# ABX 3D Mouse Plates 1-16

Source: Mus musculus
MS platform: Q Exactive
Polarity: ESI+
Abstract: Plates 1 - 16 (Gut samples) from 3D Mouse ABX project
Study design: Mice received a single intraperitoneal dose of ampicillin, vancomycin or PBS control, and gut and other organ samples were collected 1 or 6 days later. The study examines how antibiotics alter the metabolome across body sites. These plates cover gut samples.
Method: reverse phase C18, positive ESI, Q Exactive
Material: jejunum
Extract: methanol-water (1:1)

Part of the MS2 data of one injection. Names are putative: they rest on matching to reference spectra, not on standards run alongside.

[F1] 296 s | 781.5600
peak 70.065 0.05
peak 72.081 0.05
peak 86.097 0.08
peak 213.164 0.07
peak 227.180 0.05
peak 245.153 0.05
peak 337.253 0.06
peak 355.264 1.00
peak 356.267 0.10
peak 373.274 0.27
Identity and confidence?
Composition C48H77O8+; not identified further. Class: Steroids and steroid derivatives. Confidence 1.00.
Ranked candidates for C24H38O4 [2M+H]+: 30% Apocholic acid, CC(CCC(=O)O)C1CCC2=C3CCC4CC(O)CCC4(C)C3CC(O)C21C; 4% 7alpha,12alpha-Dihydroxy-5beta-chol-3-en-24-oic Acid, CC(CCC(=O)O)C1CCC2C3C(O)CC4C=CCCC4(C)C3CC(O)C12C; 66% none of these
Peak assignments: m/z 213.164 C16H21+; m/z 227.180 C17H23+; m/z 245.153 C16H21O2+; m/z 337.253 C24H33O+; m/z 355.264 C24H35O2+; m/z 373.274 C24H37O3+

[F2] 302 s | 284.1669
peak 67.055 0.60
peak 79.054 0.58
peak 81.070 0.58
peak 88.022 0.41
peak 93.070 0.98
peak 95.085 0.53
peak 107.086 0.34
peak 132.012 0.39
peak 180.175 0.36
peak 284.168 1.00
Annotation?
Composition C15H26NO2S+; not identified further. Confidence 0.98.
Peak assignments: m/z 67.055 C5H7+; m/z 79.054 C6H7+; m/z 81.070 C6H9+; m/z 88.022 C3H6NS+; m/z 93.070 C7H9+; m/z 95.085 C7H11+; m/z 107.086 C8H11+; m/z 132.012 C4H6NO2S+; m/z 180.175 C12H22N+; m/z 284.168 precursor

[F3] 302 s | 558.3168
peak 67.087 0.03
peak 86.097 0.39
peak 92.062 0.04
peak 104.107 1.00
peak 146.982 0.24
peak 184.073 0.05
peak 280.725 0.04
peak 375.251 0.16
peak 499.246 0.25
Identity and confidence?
Ion C26H50NNaO8P+, likely [M+Na]+ of C26H50NO8P; structure open. Class: Glycerophospholipids. Confidence 0.98.
Peak assignments: m/z 86.097 C5H12N+; m/z 104.107 C5H14NO+; m/z 146.982 C2H5NaO4P+; m/z 375.251 C21H36NaO4+

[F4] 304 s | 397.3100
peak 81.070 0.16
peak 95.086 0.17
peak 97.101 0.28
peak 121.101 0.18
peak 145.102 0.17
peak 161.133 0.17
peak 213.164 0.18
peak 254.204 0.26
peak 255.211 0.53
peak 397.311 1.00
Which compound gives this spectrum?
Composition C27H41O2+; not identified further. Class: Steroids and steroid derivatives. Confidence 1.00.
Peak assignments: m/z 81.070 C6H9+; m/z 95.086 C7H11+; m/z 97.101 C7H13+; m/z 121.101 C9H13+; m/z 145.102 C11H13+; m/z 161.133 C12H17+; m/z 213.164 C16H21+; m/z 254.204 C19H26+•; m/z 255.211 C19H27+; m/z 397.311 precursor

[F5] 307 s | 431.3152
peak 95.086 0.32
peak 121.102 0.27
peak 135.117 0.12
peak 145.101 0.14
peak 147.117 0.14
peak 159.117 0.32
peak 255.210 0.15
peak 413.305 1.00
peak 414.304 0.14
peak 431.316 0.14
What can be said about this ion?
Composition C27H43O4+; not identified further. Class: Steroids and steroid derivatives. Confidence 1.00.
Peak assignments: m/z 95.086 C7H11+; m/z 121.102 C9H13+; m/z 135.117 C10H15+; m/z 145.101 C11H13+; m/z 147.117 C11H15+; m/z 159.117 C12H15+; m/z 255.210 C19H27+; m/z 413.305 C27H41O3+; m/z 431.316 precursor

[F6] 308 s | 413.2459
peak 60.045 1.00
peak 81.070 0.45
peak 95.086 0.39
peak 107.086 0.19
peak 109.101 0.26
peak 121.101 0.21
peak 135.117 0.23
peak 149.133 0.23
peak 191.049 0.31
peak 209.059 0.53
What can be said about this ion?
Ion C21H37N2O4S+, likely [M+H]+ of C21H36N2O4S; structure open. Confidence 0.92.
Ranked candidates for C21H36N2O4S [M+H]+: 21% CC(C)=CCCC(C)=CCCC(C)=CCSCC(NC(=O)C(N)CO)C(=O)O (in silico); 79% none of these
Peak assignments: m/z 60.045 C2H6NO+; m/z 81.070 C6H9+; m/z 95.086 C7H11+; m/z 107.086 C8H11+; m/z 109.101 C8H13+; m/z 121.101 C9H13+; m/z 135.117 C10H15+; m/z 149.133 C11H17+

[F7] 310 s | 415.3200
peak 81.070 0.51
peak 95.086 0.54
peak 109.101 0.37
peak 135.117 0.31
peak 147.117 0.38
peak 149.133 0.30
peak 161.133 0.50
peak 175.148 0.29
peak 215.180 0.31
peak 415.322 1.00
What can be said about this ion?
Composition C27H43O3+; not identified further. Class: Steroids and steroid derivatives. Confidence 1.00.
Peak assignments: m/z 81.070 C6H9+; m/z 95.086 C7H11+; m/z 109.101 C8H13+; m/z 135.117 C10H15+; m/z 147.117 C11H15+; m/z 149.133 C11H17+; m/z 161.133 C12H17+; m/z 175.148 C13H19+; m/z 215.180 C16H23+; m/z 415.322 precursor

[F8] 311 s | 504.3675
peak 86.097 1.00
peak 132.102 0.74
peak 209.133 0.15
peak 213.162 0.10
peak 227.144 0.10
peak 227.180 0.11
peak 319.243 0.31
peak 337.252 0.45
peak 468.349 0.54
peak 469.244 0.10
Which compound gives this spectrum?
Composition C30H50NO5+; not identified further. Class: Steroids and steroid derivatives. Confidence 1.00.
Peak assignments: m/z 86.097 C5H12N+; m/z 132.102 C6H14NO2+; m/z 209.133 C16H17+; m/z 227.144 C16H19O+; m/z 227.180 C17H23+; m/z 468.349 C30H46NO3+

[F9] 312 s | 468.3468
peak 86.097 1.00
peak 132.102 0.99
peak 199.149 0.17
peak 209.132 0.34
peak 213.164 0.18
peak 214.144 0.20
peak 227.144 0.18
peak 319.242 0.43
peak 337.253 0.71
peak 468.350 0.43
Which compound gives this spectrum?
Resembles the [M+H-2H2O]+ spectrum of Ile-DCA (CCC(C)C(NC(=O)CCC(C)C1CCC2C3CCC4CC(O)CCC4(C)C3CC(O)C12C)C(=O)O, m/z 470.3629); the precursor differs by -H2. That gives C30H46NO3+. The link is tentative. May be an in-source fragment of F8.
Peak assignments: m/z 86.097 C5H12N+; m/z 132.102 C6H14NO2+; m/z 199.149 C15H19+; m/z 209.132 C16H17+; m/z 213.164 C16H21+; m/z 214.144 C11H20NO3+; m/z 227.144 C16H19O+; m/z 319.242 C24H31+; m/z 337.253 C24H33O+; m/z 468.350 precursor

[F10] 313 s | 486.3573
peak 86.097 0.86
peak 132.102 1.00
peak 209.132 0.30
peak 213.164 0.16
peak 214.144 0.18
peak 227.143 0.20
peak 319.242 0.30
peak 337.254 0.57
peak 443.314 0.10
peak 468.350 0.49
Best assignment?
Composition C30H48NO4+; not identified further. Class: Steroids and steroid derivatives. Confidence 1.00.
Peak assignments: m/z 86.097 C5H12N+; m/z 132.102 C6H14NO2+; m/z 209.132 C16H17+; m/z 213.164 C16H21+; m/z 214.144 C11H20NO3+; m/z 227.143 C16H19O+; m/z 337.254 C24H33O+; m/z 468.350 C30H46NO3+

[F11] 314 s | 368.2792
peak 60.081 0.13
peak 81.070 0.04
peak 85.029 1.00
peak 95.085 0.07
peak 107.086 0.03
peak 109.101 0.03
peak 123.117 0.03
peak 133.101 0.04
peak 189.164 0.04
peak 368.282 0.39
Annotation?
Composition C21H38NO4+; not identified further. Class: Fatty Acyls. Confidence 1.00.
Peak assignments: m/z 60.081 C3H10N+; m/z 85.029 C4H5O2+; m/z 95.085 C7H11+; m/z 368.282 precursor

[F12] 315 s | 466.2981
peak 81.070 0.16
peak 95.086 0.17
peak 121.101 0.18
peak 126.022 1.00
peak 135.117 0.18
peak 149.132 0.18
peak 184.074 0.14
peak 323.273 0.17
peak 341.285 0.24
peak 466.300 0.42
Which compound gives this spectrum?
Neutral formula C26H45NO5S ([M+H-H2O]+); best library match Taurolithocholic acid, SMILES C(CC(=O)NCCS(=O)(=O)O)C(C)C1CCC2C3CCC4CC(O)CCC4(C)C3CCC12C. Class: Steroids and steroid derivatives.
Peak assignments: m/z 81.070 C6H9+; m/z 95.086 C7H11+; m/z 121.101 C9H13+; m/z 126.022 C2H8NO3S+; m/z 135.117 C10H15+; m/z 149.132 C11H17+; m/z 323.273 C24H35+; m/z 341.285 C24H37O+; m/z 466.300 precursor

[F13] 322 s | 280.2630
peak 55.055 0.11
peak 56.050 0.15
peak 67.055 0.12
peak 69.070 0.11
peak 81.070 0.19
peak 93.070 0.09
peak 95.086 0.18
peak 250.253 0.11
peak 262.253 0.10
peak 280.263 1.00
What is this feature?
Composition C18H34NO+; not identified further. Confidence 0.99.
Peak assignments: m/z 55.055 C4H7+; m/z 56.050 C3H6N+; m/z 67.055 C5H7+; m/z 69.070 C5H9+; m/z 81.070 C6H9+; m/z 93.070 C7H9+; m/z 95.086 C7H11+; m/z 250.253 C17H32N+; m/z 262.253 C18H32N+; m/z 280.263 precursor

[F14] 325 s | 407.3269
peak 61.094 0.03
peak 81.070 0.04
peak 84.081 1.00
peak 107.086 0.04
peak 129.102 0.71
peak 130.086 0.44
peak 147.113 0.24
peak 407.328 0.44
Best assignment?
Ion C24H43N2O3+, likely [M+H]+ of C24H42N2O3; structure open. Confidence 0.99.
Peak assignments: m/z 84.081 C5H10N+; m/z 130.086 C6H12NO2+; m/z 147.113 C6H15N2O2+; m/z 407.328 precursor

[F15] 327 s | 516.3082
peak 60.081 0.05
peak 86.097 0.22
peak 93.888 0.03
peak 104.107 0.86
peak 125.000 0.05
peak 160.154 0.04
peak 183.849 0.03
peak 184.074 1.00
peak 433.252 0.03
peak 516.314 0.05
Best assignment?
Level 3: LPC 18:4 | C26H46NO7P | [M+H]+.
Peak assignments: m/z 60.081 C3H10N+; m/z 86.097 C5H12N+; m/z 104.107 C5H14NO+; m/z 125.000 C2H6O4P+; m/z 184.074 C5H15NO4P+; m/z 516.314 precursor

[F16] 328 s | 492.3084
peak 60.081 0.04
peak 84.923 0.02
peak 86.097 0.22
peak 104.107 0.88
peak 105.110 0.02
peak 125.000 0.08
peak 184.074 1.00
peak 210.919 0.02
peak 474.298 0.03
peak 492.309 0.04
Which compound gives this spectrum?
Level 3: LPC 16:2 | C24H46NO7P | [M+H]+. The chain is known only by its carbons and double bonds.
Peak assignments: m/z 60.081 C3H10N+; m/z 86.097 C5H12N+; m/z 104.107 C5H14NO+; m/z 125.000 C2H6O4P+; m/z 184.074 C5H15NO4P+; m/z 492.309 precursor

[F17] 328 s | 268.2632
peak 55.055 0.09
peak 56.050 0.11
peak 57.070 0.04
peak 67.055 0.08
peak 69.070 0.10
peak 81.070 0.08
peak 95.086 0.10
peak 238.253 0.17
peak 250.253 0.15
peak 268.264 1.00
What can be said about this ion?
Composition C17H34NO+; not identified further. Confidence 1.00.
Peak assignments: m/z 55.055 C4H7+; m/z 56.050 C3H6N+; m/z 57.070 C4H9+; m/z 67.055 C5H7+; m/z 69.070 C5H9+; m/z 81.070 C6H9+; m/z 95.086 C7H11+; m/z 238.253 C16H32N+; m/z 250.253 C17H32N+; m/z 268.264 precursor

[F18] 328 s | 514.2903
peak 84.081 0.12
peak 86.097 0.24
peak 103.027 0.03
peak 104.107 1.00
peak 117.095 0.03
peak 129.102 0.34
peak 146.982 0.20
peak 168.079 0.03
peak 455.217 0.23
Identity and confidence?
[M+Na]+ of LPC 16:2, C24H46NO7P. Confidence 0.96.
Peak assignments: m/z 84.081 C5H10N+; m/z 86.097 C5H12N+; m/z 104.107 C5H14NO+; m/z 146.982 C2H5NaO4P+; m/z 455.217 C21H37NaO7P+

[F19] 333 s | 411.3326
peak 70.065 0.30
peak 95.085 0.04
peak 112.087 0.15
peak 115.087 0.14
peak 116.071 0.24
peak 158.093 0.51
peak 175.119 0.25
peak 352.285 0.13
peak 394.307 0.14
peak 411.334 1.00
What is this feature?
Tentative: FA 16:1 amide of arginine (C22H42N4O3, [M+H]+). Belongs to N-acyl amide.
Peak assignments: m/z 70.065 C4H8N+; m/z 95.085 C7H11+; m/z 112.087 C5H10N3+; m/z 115.087 C5H11N2O+; m/z 116.071 C5H10NO2+; m/z 158.093 C6H12N3O2+; m/z 175.119 C6H15N4O2+; m/z 352.285 C21H38NO3+; m/z 394.307 C22H40N3O3+; m/z 411.334 precursor

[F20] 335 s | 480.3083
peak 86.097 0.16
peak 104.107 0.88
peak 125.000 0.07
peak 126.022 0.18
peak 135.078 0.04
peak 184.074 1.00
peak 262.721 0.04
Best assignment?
Level 3: LPC 15:1 | C23H46NO7P | [M+H]+.
Peak assignments: m/z 86.097 C5H12N+; m/z 104.107 C5H14NO+; m/z 125.000 C2H6O4P+; m/z 184.074 C5H15NO4P+

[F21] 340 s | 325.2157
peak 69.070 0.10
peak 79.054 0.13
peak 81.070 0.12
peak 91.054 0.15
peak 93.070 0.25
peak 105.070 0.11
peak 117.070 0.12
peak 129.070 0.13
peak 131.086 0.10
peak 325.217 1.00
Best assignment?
Composition C22H29O2+; not identified further. Confidence 0.99.
Peak assignments: m/z 69.070 C5H9+; m/z 79.054 C6H7+; m/z 81.070 C6H9+; m/z 91.054 C7H7+; m/z 93.070 C7H9+; m/z 105.070 C8H9+; m/z 117.070 C9H9+; m/z 129.070 C10H9+; m/z 131.086 C10H11+; m/z 325.217 precursor

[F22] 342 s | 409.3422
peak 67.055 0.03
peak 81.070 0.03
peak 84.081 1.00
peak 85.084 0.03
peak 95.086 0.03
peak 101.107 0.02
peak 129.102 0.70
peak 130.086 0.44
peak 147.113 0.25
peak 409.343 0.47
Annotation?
C24H44N2O3, seen as [M+H]+: FA 18:2 amide of lysine. Class: N-acyl amide.
Peak assignments: m/z 67.055 C5H7+; m/z 81.070 C6H9+; m/z 84.081 C5H10N+; m/z 95.086 C7H11+; m/z 101.107 C5H13N2+; m/z 130.086 C6H12NO2+; m/z 147.113 C6H15N2O2+; m/z 409.343 precursor

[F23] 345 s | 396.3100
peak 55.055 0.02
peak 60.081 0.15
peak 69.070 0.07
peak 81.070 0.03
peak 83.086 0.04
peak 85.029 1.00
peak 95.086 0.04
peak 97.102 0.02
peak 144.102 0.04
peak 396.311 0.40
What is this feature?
Composition C23H42NO4+; not identified further. Class: Fatty Acyls. Confidence 1.00.
Peak assignments: m/z 60.081 C3H10N+; m/z 69.070 C5H9+; m/z 83.086 C6H11+; m/z 85.029 C4H5O2+; m/z 95.086 C7H11+; m/z 396.311 precursor

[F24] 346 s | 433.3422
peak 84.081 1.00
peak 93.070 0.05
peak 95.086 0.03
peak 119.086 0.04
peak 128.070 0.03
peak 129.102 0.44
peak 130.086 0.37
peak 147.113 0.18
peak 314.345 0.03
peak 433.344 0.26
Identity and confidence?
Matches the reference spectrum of FA 20:4 amide of lysine: C26H44N2O3, ion [M+H]+. Double-bond position and branching are not determined. Compound class: N-acyl amide.
Peak assignments: m/z 84.081 C5H10N+; m/z 93.070 C7H9+; m/z 95.086 C7H11+; m/z 119.086 C9H11+; m/z 128.070 C6H10NO2+; m/z 130.086 C6H12NO2+; m/z 147.113 C6H15N2O2+; m/z 433.344 precursor

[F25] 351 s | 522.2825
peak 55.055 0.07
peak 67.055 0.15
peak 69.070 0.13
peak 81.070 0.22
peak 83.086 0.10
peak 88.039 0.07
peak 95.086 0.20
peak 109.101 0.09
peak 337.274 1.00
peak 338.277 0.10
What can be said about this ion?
Composition C24H45NO9P+; not identified further. Class: Glycerophospholipids. Confidence 0.99.
Peak assignments: m/z 55.055 C4H7+; m/z 67.055 C5H7+; m/z 69.070 C5H9+; m/z 81.070 C6H9+; m/z 83.086 C6H11+; m/z 88.039 C3H6NO2+; m/z 95.086 C7H11+; m/z 109.101 C8H13+; m/z 337.274 C21H37O3+

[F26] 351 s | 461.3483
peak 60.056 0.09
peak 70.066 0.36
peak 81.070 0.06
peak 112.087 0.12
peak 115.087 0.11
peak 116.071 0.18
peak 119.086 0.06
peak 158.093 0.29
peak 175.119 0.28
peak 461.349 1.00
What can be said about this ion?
FA 20:4 amide of arginine, C26H44N4O3, [M+H]+ (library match). Belongs to N-acyl amide.
Peak assignments: m/z 70.066 C4H8N+; m/z 81.070 C6H9+; m/z 112.087 C5H10N3+; m/z 115.087 C5H11N2O+; m/z 116.071 C5H10NO2+; m/z 119.086 C9H11+; m/z 158.093 C6H12N3O2+; m/z 175.119 C6H15N4O2+; m/z 461.349 precursor

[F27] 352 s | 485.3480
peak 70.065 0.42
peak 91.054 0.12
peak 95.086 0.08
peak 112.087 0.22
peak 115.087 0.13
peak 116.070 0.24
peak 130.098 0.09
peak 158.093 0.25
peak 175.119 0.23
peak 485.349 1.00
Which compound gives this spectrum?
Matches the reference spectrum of FA 22:6 amide of arginine: C28H44N4O3, ion [M+H]+. Belongs to N-acyl amide.
Peak assignments: m/z 70.065 C4H8N+; m/z 91.054 C7H7+; m/z 95.086 C7H11+; m/z 112.087 C5H10N3+; m/z 115.087 C5H11N2O+; m/z 116.070 C5H10NO2+; m/z 130.098 C5H12N3O+; m/z 158.093 C6H12N3O2+; m/z 175.119 C6H15N4O2+; m/z 485.349 precursor

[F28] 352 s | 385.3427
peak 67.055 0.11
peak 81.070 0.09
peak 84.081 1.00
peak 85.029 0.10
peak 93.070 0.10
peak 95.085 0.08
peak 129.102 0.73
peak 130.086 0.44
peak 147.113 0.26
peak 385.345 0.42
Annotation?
[M+H]+, C22H44N2O3, CCCCCCCCCCCCCCCC(=O)NC(CCCCN)C(=O)O, Lys-C16:0 [level 2] Ambiguous: CCCCCCCCCCCCCCCC(=O)NCCCCC(N)C(=O)O fits too. Class: Carboxylic acids and derivatives.
Peak assignments: m/z 67.055 C5H7+; m/z 81.070 C6H9+; m/z 84.081 C5H10N+; m/z 95.085 C7H11+; m/z 130.086 C6H12NO2+; m/z 147.113 C6H15N2O2+; m/z 385.345 precursor

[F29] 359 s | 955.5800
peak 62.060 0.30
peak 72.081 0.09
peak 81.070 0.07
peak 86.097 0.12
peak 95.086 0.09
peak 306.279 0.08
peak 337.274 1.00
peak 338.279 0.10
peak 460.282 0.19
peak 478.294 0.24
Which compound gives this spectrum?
Composition C46H89N2O14P2+; not identified further. Class: Glycerophospholipids. Confidence 0.91.
Peak assignments: m/z 62.060 C2H8NO+; m/z 72.081 C4H10N+; m/z 81.070 C6H9+; m/z 86.097 C5H12N+; m/z 95.086 C7H11+; m/z 306.279 C20H36NO+; m/z 337.274 C21H37O3+; m/z 460.282 C23H43NO6P+

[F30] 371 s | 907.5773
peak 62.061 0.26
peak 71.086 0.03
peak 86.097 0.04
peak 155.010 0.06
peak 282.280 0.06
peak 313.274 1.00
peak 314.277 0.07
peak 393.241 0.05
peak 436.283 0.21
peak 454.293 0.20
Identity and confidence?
Composition C42H89N2O14P2+; not identified further. Class: Glycerophospholipids. Confidence 0.99.
Peak assignments: m/z 62.061 C2H8NO+; m/z 155.010 C3H8O5P+; m/z 282.280 C18H36NO+; m/z 313.274 C19H37O3+; m/z 436.283 C21H43NO6P+; m/z 454.293 C21H45NO7P+
